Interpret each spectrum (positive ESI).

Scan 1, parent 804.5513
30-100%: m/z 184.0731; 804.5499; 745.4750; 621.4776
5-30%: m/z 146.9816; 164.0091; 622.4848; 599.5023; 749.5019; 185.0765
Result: Composition C44H80NNaO8P+; not identified further. Class: Glycerophospholipids. tR 13.0 min.
Fragment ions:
  146.9816: C2H5NaO4P+
  599.5023: C39H67O4+
  745.4750: C41H71NaO8P+ (loss of C3H9N)
  804.5499: C44H80NNaO8P+ (precursor)

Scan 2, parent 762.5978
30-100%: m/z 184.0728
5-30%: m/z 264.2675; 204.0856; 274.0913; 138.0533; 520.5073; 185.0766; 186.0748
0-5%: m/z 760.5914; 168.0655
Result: Level 3: PC 34:0 | C42H84NO8P | [M+H]+. Only the total of carbons and double bonds is known. tR 13.4 min.
Fragment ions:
  168.0655: C8H10NO3+
  204.0856: C8H14NO5+
  264.2675: C18H34N+
  520.5073: C34H66NO2+

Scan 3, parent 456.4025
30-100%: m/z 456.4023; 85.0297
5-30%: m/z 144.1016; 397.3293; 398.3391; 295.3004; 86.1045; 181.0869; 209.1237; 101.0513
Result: Fragments are those of a acylcarnitine. Mass fits CAR 20:0, C27H53NO4, as [M+H]+. The spectrum gives chain length, not branching or attachment site. tR 9.5 min.
Fragment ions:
  144.1016: C7H14NO2+
  397.3293: C24H45O4+ (loss of C3H9N)
  456.4023: C27H54NO4+ (precursor)

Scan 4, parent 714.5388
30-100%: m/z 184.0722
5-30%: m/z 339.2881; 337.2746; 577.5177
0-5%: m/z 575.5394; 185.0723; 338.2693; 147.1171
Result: Lipid: PC O-32:3 (C40H76NO7P, [M+H]+). tR 8.3 min.
Fragment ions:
  147.1171: C11H15+
  337.2746: C24H35N+•
  339.2881: C21H39O3+
  575.5394: C38H71O3+ (loss of C2H6NO4P)
  577.5177: C37H69O4+ (loss of C3H8NO3P)

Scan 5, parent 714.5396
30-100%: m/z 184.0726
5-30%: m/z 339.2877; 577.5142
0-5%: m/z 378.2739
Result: Level 3: PC O-32:3 | C40H76NO7P | [M+H]+. tR 9.0 min.
Fragment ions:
  339.2877: C21H39O3+

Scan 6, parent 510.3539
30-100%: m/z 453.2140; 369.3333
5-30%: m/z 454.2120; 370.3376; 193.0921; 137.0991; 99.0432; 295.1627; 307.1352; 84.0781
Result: Level 3: LPE 20:0 | C25H52NO7P | [M+H]+. tR 8.2 min.
Fragment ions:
  99.0432: C5H7O2+

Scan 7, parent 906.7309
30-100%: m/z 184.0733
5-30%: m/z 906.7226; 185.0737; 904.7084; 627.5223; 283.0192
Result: Ion C54H101NO7P+, likely [M+H]+ of C54H100NO7P; structure open. Class: Glycerophospholipids. tR 9.2 min.

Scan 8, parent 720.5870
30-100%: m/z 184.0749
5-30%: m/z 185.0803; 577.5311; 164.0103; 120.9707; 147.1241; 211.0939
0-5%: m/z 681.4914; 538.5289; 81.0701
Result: Lipid PC O-32:0 (C40H82NO7P, [M+H]+); chains and positions are not fixed. tR 11.9 min.
Fragment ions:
  81.0701: C6H9+
  164.0103: C4H7NO4P+
  577.5311: C34H74O4P+ (loss of C6H9NO3)

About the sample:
Source: Homo sapiens
MS platform: maXis
Run details: clinical group: cystic fibrosis; material: sputum; extract: ethyl acetate and methanol; method: Bruker maXis Impact II, C18 reversed-phase LC-MS/MS
Dataset: Longitudinal CF Sputum Samples
Keywords: Cystic Fibrosis
